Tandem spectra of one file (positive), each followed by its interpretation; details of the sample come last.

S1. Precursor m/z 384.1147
136.0608: 0.35
162.0774: 0.52 <C7H8N5+>
163.0839: 0.09
188.0580: 0.48 <C10H8N2O2+•>
189.0580: 0.07
192.0527: 0.44 <C9H8N2O3+•>
206.0671: 0.18 <C8H8N5O2+>
234.0617: 0.37 <C9H8N5O3+>
252.0722: 1.00 <C9H10N5O4+ from *n1cnc2c(NC(CC(=O)O)C(=O)O)ncnc21>
253.0703: 0.10
Which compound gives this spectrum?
Level 2: S-N6-succinyladenosine | C14H17N5O8 | [M+H]+ | O=C(O)CC(Nc1ncnc2c1ncn2C1OC(CO)C(O)C1O)C(=O)O. Compound class: Nucleosides, nucleotides, and analogues / Purine nucleosides. Eluted at 2.4 min.

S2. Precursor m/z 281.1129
103.0543: 0.34 <C8H7+>
120.0814: 1.00 <C8H10N+>
121.0858: 0.11
146.0599: 0.07 <C9H8NO+>
What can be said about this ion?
Ion C13H17N2O5+, likely [M+H]+ of C13H16N2O5; structure open. (p = 0.96). Eluted at 2.4 min.
Candidates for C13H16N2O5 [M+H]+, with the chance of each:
- H-phe-asp-oh, NC(Cc1ccccc1)C(=O)NC(CC(=O)O)C(=O)O, p=23%
- Asp-Phe, NC(CC(=O)O)C(=O)NC(Cc1ccccc1)C(=O)O, p=4%
- CC(NC(=O)NC(Cc1ccccc1)C(=O)O)C(=O)O (in silico), p=3%
- none of these, p=70%

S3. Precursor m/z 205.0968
91.0545: 0.31 <C7H7+>
115.0539: 0.71 <C9H7+ (C2H6N2O2 lost)>
117.0574: 0.46 <C8H7N+•>
118.0648: 1.00 <C8H8N+ from *c1c[nH]c2ccccc12>
130.0638: 0.31
132.0823: 0.16
142.0643: 0.28 <C10H8N+ (CH5NO2 lost)>
143.0722: 0.74 <C10H9N+•>
144.0778: 0.18
146.0604: 0.27 <C9H8NO+ (C2H5NO lost)>
Identity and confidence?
Level 2: Tryptophan | C11H12N2O2 | [M+H]+ | NC(Cc1c[nH]c2ccccc12)C(=O)O. Eluted at 2.4 min.

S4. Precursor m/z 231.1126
115.0540: 0.15 <C9H7+>
130.0637: 0.21
143.0731: 1.00 <C10H9N+•>
144.0783: 0.31
146.0609: 0.11
156.0812: 0.29 <C11H10N+ (C2H5NO2 lost)>
157.0885: 0.10 <C11H11N+•>
158.0967: 0.36 <C11H12N+ (C2H3NO2 lost)>
167.0725: 0.22 <C12H9N+•>
168.0792: 0.26
Annotation?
[M+H]+, C13H14N2O2, CC1NC(C(=O)O)Cc2c1[nH]c1ccccc21, Tetrahydroharman-3-carboxylic acid [level 2]. Compound class: Harmala alkaloids. Eluted at 3.0 min.

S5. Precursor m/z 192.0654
91.0537: 0.08 <C7H7+>
104.0496: 0.17 <C7H6N+ (C3H4O3 lost)>
105.0722: 0.05
117.0578: 0.09
118.0661: 0.10
128.0488: 1.00 <C9H6N+ (CH2O2 + H2O lost)>
129.0483: 0.09
132.0448: 0.21 <C8H6NO+ (C2H4O2 lost)>
146.0599: 0.34 <C9H8NO+ (CH2O2 lost)>
What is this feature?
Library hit: (2-oxo-2,3-dihydro-1H-indol-3-yl)acetic acid; C10H9NO3; [M+H]+; O=C(O)CC1C(=O)Nc2ccccc21. Ambiguous: 2-oxo-1,2,3,4-tetrahydroquinoline-4-carboxylic acid (O=C1CC(C(=O)O)c2ccccc2N1) fits too. Eluted at 3.2 min.

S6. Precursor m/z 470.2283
110.0708: 0.11 <C5H8N3+>
136.0765: 0.10 <C8H10NO+>
145.0273: 0.13
147.0444: 0.13 <C9H7O2+>
163.0390: 1.00 <C9H7O3+>
164.0417: 0.11
220.0991: 0.71 <C15H12N2+•>
221.1048: 0.09
291.1727: 0.25 <C19H21N3+•>
308.1939: 0.26
Annotation?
[M+H]+ of C25H31N3O6: Di-caffeoyl-spermidine, O=C(C=Cc1ccc(O)c(O)c1)NCCCCNCCCNC(=O)C=Cc1ccc(O)c(O)c1, or an isomer much like it. (p = 0.92). Eluted at 3.4 min.
Candidates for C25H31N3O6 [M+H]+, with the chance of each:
- Di-caffeoyl-spermidine, O=C(C=Cc1ccc(O)c(O)c1)NCCCCNCCCNC(=O)C=Cc1ccc(O)c(O)c1, p=42%
- NCCCCN(CCCNC(=O)C=Cc1ccc(O)c(O)c1)C(=O)C=Cc1ccc(O)c(O)c1, p=15%
- NCCCN(CCCCNC(=O)C=Cc1ccc(O)c(O)c1)C(=O)C=Cc1ccc(O)c(O)c1, p=4%
- none of these, p=39%

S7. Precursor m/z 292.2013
91.0543: 0.08 <C7H7+>
119.0485: 0.21 <C8H7O+>
120.0511: 0.05
147.0439: 1.00 <C9H7O2+>
148.0467: 0.10
204.1026: 0.18 <C12H14NO2+ (C4H12N2 lost)>
Identity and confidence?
Ion C16H26N3O2+, likely [M+H]+ of C16H25N3O2; structure open. (p = 0.95). Eluted at 3.7 min.
Candidates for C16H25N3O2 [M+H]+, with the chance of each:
- p-Coumaroyl spermidine, NCCCNCCCCNC(=O)C=Cc1ccc(O)cc1, p=18%
- NCCCCNCCCNC(=O)C=Cc1ccc(O)cc1 (in silico), p=16%
- none of these, p=66%

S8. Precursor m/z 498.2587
145.0284: 0.24 <C9H5O2+>
177.0544: 1.00 <C10H9O3+ feruloyl acylium>
178.0573: 0.12
234.1116: 0.35 <C13H16NO3+ from *CCCNC(=O)C=Cc1ccc(O)c(OC)c1>
235.1151: 0.06
248.1269: 0.04
305.1862: 0.08 <C17H25N2O3+>
322.2111: 0.19 <C17H28N3O3+>
498.2590: 0.07 <C27H36N3O6+ (precursor)>
Which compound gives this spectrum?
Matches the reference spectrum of Di-feruloyl-spermidine. Formula C27H35N3O6, ion [M+H]+, structure COc1cc(C=CC(=O)NCCCCNCCCNC(=O)C=Cc2ccc(O)c(OC)c2)ccc1O. Compound class: Benzenoids / Phenols. Eluted at 3.8 min.

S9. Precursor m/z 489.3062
86.0960: 0.24 <C5H12N+>
116.0702: 0.27 <C5H10NO2+>
120.0804: 0.68 <C8H10N+>
121.0812: 0.06
177.0551: 0.05 <C10H9O3+>
229.1536: 0.08 <C11H21N2O3+>
233.1649: 1.00 <C14H21N2O+>
234.1688: 0.17
261.1596: 0.22 <C15H21N2O2+>
What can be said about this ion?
Composition C26H41N4O5+; not identified further. Likely class: Polypeptides. (p = 1.00). Eluted at 4.2 min.

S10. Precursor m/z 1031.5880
462.2659: 0.20 <C26H40NO4S+>
463.2702: 0.05
480.2775: 1.00 <C26H42NO5S+>
481.2799: 0.35
482.2827: 0.07
498.2885: 0.21
499.2899: 0.06
516.2997: 0.10
1031.5879: 0.05 <C52H91N2O14S2+ (precursor)>
Identity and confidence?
Composition C52H91N2O14S2+; not identified further. Likely class: Steroids and steroid derivatives. (p = 1.00). Eluted at 4.2 min.
Candidates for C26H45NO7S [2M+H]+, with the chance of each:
- taurohyocholic acid, CC(CCC(=O)NCCS(=O)(=O)O)C1CCC2C3C(O)C(O)C4CC(O)CCC4(C)C3CCC12C, p=30%
- none of these, p=70%

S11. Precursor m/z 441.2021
145.0282: 0.40 <C9H5O2+>
146.0316: 0.05
149.0597: 0.05 <C9H9O2+>
177.0541: 1.00 <C10H9O3+>
178.0572: 0.11
265.1537: 0.06 <C14H21N2O3+>
What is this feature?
Level 3: C24H28N2O6 | [M+H]+ | Diferuloyl putrescine or isomer | COc1cc(C=CC(=O)NCCCCNC(=O)C=Cc2ccc(O)c(OC)c2)ccc1O. Eluted at 4.2 min.

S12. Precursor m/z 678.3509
126.0223: 0.05 <C2H8NO3S+>
208.0630: 0.07 <C7H14NO4S+>
227.1419: 0.07 <C16H19O+>
319.2398: 0.09
337.2519: 0.31 <C24H33O+>
338.2575: 0.07
462.2657: 1.00
463.2710: 0.27
464.2646: 0.08 <C25H38NO7+>
480.2776: 0.15 <C26H42NO5S+>
Which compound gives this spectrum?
Ion C32H56NO12S+, likely [M+H]+ of C32H55NO12S; structure open. (p = 0.95). Eluted at 4.3 min.
Candidates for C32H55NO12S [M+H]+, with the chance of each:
- CC(CCC(=O)NCCS(=O)(=O)O)C1CCC2C3C(O)CC4CC(OC5OC(CO)C(O)C(O)C5O)CCC4(C)C3CC(O)C12C, p=43%
- none of these, p=57%

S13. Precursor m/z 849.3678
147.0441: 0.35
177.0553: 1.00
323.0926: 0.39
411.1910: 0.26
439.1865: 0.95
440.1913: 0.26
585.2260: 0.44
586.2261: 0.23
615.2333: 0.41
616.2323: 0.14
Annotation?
Not annotated. Eluted at 4.6 min.

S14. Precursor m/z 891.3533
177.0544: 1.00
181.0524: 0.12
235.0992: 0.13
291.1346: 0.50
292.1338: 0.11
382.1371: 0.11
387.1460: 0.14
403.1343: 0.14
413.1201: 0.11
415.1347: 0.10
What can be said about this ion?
Not annotated. Eluted at 4.7 min.

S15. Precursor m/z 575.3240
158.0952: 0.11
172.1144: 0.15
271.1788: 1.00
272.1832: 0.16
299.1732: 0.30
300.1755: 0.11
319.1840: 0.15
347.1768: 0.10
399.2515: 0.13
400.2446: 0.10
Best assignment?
No annotation. Eluted at 6.0 min.

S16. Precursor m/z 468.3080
86.0980: 0.08
104.1067: 0.18 <C5H14NO+>
124.9999: 0.13 <C2H6O4P+>
184.0739: 1.00 <C5H15NO4P+>
185.0780: 0.05
Identity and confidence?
Lipid: LPC 14:0 (C22H46NO7P, [M+H]+). The spectrum gives chain length, not branching or attachment site. Eluted at 6.1 min.

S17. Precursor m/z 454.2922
95.0839: 0.06
98.9847: 0.07 <H4O4P+>
142.0289: 0.04
155.0099: 0.06 <C3H8O5P+>
239.2367: 0.05 <C16H31O+>
282.2798: 0.30 <C18H36NO+>
283.2875: 0.06
313.2738: 1.00 <C19H37O3+>
314.2787: 0.20
What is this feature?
LPE 16:0, C21H44NO7P, [M+H]+; lysophosphatidylethanolamine by its class-specific fragments. Eluted at 6.6 min.

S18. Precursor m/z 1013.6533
104.1070: 0.25 <C5H14NO+>
184.0722: 0.11
459.2311: 0.09
496.3377: 0.59
497.3452: 0.18
518.2503: 0.11
518.3225: 1.00
519.3201: 0.48
520.3384: 0.15
1013.6621: 0.14 <C48H100N2NaO14P2+ (precursor)>
What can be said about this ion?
Composition C48H100N2NaO14P2+; not identified further. Likely class: Glycerophospholipids. (p = 0.99). Eluted at 6.7 min.

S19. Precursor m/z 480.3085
83.0870: 0.09
95.0885: 0.08
98.9851: 0.12 <H4O4P+>
109.1019: 0.11 <C8H13+>
121.1030: 0.18
149.1310: 0.08
163.1494: 0.07
308.2936: 0.23 <C20H38NO+>
339.2883: 1.00 <C21H39O3+>
340.2907: 0.19
Which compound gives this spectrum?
Fragments are those of a lysophosphatidylethanolamine. Mass fits LPE 18:1, C23H46NO7P, as [M+H]+. Double-bond position and branching are not determined. Eluted at 6.7 min.

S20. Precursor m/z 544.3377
104.1069: 0.52 <C5H14NO+>
146.9819: 0.37 <C2H5NaO4P+>
149.1313: 0.12 <C11H17+>
219.2105: 0.11 <C16H27+>
255.2323: 0.07 <C16H31O2+>
339.2927: 0.22 <C24H37N+•>
340.2981: 0.05
485.2645: 1.00 <C23H43NaO7P+ (C3H9N lost)>
486.2720: 0.23
544.3344: 0.10 <C26H52NNaO7P+ (precursor)>
What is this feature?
Composition C26H52NNaO7P+; not identified further. Likely class: Glycerophospholipids. (p = 1.00). Eluted at 6.8 min.

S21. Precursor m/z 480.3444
86.0955: 0.17 <C5H12N+>
104.1067: 0.56 <C5H14NO+>
125.0002: 0.48 <C2H6O4P+>
166.0607: 0.05
181.0284: 0.36
184.0733: 1.00 <C5H15NO4P+>
185.0799: 0.04
240.0998: 0.19 <C8H19NO5P+>
480.3412: 0.21 <C24H51NO6P+ (precursor)>
Best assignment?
Composition C24H51NO6P+; not identified further. Likely class: Glycerophospholipids. (p = 1.00). Eluted at 6.9 min.

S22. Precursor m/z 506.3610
86.0979: 0.10
104.1066: 0.42 <C5H14NO+>
124.9996: 0.21 <C2H6O4P+>
181.0244: 0.17
184.0740: 1.00 <C5H15NO4P+>
185.0825: 0.06
240.1008: 0.21
241.1076: 0.05
327.2892: 0.04 <C20H39O3+>
506.3571: 0.15 <C26H53NO6P+ (precursor)>
Annotation?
Lipid LPC O-18:2 (C26H52NO6P, [M+H]+); chains and positions are not fixed. (p = 0.91). Eluted at 7.0 min.

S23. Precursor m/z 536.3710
86.0954: 0.15 <C5H12N+>
95.0821: 0.06
97.1032: 0.15
104.1058: 0.18
147.1165: 0.06 <C11H15+>
156.0737: 0.07
184.0726: 1.00 <C5H15NO4P+>
185.0838: 0.09
237.0385: 0.06
257.1555: 0.06
What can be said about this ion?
Lipid: LPC 19:1 (C27H54NO7P, [M+H]+). Eluted at 7.2 min.

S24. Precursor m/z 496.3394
86.0974: 0.11
104.1082: 0.39
121.1040: 0.06
125.0017: 0.11
147.1141: 0.08
175.1486: 0.07 <C13H19+>
184.0746: 1.00 <C12H10NO+>
188.0767: 0.06
327.2698: 0.06
415.3457: 0.07
What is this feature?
Level 3: LPC 16:0 | C24H50NO7P | [M+H]+. Eluted at 7.2 min.

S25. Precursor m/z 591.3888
151.0758: 1.00 <C9H11O2+>
152.0787: 0.10
175.0754: 0.24 <C11H11O2+>
177.0948: 0.13
191.1069: 0.30 <C12H15O2+>
192.1103: 0.05
205.1223: 0.13 <C13H17O2+>
217.0855: 0.17 <C13H13O3+>
247.0995: 0.07
480.3663: 0.05
Annotation?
Composition C34H55O8+; not identified further. Likely class: Prenol lipids. (p = 0.95). Eluted at 7.3 min.

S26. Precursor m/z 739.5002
86.0954: 0.29 <C5H12N+>
116.0719: 0.24
120.0810: 0.37 <C8H10N+>
233.1649: 0.26 <C14H21N2O+>
261.1596: 0.18 <C15H21N2O2+>
263.1377: 1.00 <C14H19N2O3+>
264.1428: 0.15
346.2780: 0.12
459.3575: 0.77 <C28H47N2O3+>
460.3669: 0.19 <C31H46N3+>
What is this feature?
Ion C42H67N4O7+, likely [M+H]+ of C42H66N4O7; structure open. Likely class: Carboxylic acids and derivatives. (p = 0.98). Eluted at 7.9 min.

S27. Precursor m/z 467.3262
146.0597: 0.26 <C9H8NO+>
159.0911: 0.22 <C10H11N2+>
188.0702: 1.00 <C11H10NO2+>
189.0725: 0.13
205.0979: 0.04
What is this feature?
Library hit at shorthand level: FA 18:2 amide of tryptophan | C29H42N2O3 | [M+H]+. Compound class: N-acyl amide. Eluted at 8.0 min.

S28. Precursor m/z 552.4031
104.1067: 0.14 <C5H14NO+>
184.0728: 1.00 <C5H15NO4P+>
185.0780: 0.11
258.1125: 0.05
369.3415: 0.04
534.3846: 0.05
What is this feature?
Fragments are those of a lysophosphatidylcholine. Mass fits LPC 20:0, C28H58NO7P, as [M+H]+. Eluted at 8.2 min.

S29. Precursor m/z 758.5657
143.1095: 0.06
147.1047: 0.07
148.1073: 0.11
184.0730: 1.00 <C5H15NO4P+>
185.0766: 0.14
195.0064: 0.05
205.1606: 0.05
271.1538: 0.06 <C14H23O5+>
339.2862: 0.08
441.3342: 0.05 <C22H50O6P+>
What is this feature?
Fragments are those of a phosphatidylcholine. Mass fits PC 34:2, C42H80NO8P, as [M+H]+. Eluted at 8.6 min.

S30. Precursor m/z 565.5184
95.0857: 0.38 <C7H11+>
109.1007: 0.35 <C8H13+>
121.1008: 0.46 <C9H13+>
135.1163: 0.53 <C10H15+>
149.1340: 0.63
177.1626: 0.39 <C13H21+>
181.1575: 0.31
247.2416: 0.77 <C18H31+>
265.2521: 1.00 <C18H33O+>
266.2558: 0.32
What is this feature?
Composition C36H69O4+; not identified further. Likely class: Fatty Acyls. (p = 1.00). Eluted at 8.8 min.

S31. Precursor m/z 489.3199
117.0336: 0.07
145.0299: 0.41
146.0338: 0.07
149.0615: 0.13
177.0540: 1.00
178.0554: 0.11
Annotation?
No annotation. Eluted at 8.9 min.

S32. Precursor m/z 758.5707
86.0970: 0.07 <C5H12N+>
89.0609: 0.10
133.0847: 0.09
137.1323: 0.07 <C10H17+>
147.0831: 0.08
147.1051: 0.06
177.0542: 0.11 <C10H9O3+>
184.0733: 1.00 <C5H15NO4P+>
191.1304: 0.10 <C12H17NO+•>
205.1427: 0.07 <C10H21O4+>
What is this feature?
Lipid: PC 34:2 (C42H80NO8P, [M+H]+). Sum composition; the individual chains are not resolved. Eluted at 9.1 min.

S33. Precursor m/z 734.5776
264.2668: 0.32
265.2531: 0.13 <C18H33O+>
272.2571: 0.14 <C16H34NO2+>
282.2775: 0.68
283.2793: 0.18
300.2901: 0.44 <C18H38NO2+>
318.2989: 0.17 <C18H40NO3+>
554.5115: 1.00 <C34H68NO4+>
555.5111: 0.34 <C38H67O2+>
572.5206: 0.19
What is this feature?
Ion C40H80NO10+, likely [M+H]+ of C40H79NO10; structure open. Likely class: Sphingolipids. (p = 0.94). Eluted at 9.8 min.

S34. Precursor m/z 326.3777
184.2069: 0.07
186.2215: 0.86 <C12H28N+>
187.2235: 0.11
326.3781: 1.00 <C22H48N+ (precursor)>
What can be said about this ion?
[M]+ of C22H48N: Didecyl-dimethylammonium, CCCCCCCCCC[N+](C)(C)CCCCCCCCCC, or an isomer much like it. Likely class: Organonitrogen compounds. (p = 0.96). Eluted at 11.7 min.
Candidates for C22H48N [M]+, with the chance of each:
- Didecyl-dimethylammonium, CCCCCCCCCC[N+](C)(C)CCCCCCCCCC, p=96%
- none of these, p=4%

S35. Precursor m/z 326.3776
184.2067: 0.09 <C12H26N+>
186.2211: 0.89 <C12H28N+>
187.2256: 0.10
326.3780: 1.00 <C22H48N+ (precursor)>
What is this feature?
[M]+ of C22H48N: Didecyl-dimethylammonium, CCCCCCCCCC[N+](C)(C)CCCCCCCCCC, or an isomer much like it. Likely class: Organonitrogen compounds. (p = 0.96). Eluted at 12.2 min.
Candidates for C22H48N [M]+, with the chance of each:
- Didecyl-dimethylammonium, CCCCCCCCCC[N+](C)(C)CCCCCCCCCC, p=96%
- none of these, p=4%

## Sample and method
Organism: Mus musculus
Acquired on: maXis
Sample: health: healthy; background: antibiotic treated (ampicillin, vancomycin, neomycin, metronidazole); treatment: vehicle gavage; material: feces; method: C18 reverse phase, ESI positive, maXis Impact HD; extract: methanol-water (7:3)
Data set: Antibiotic Mice All Tissue
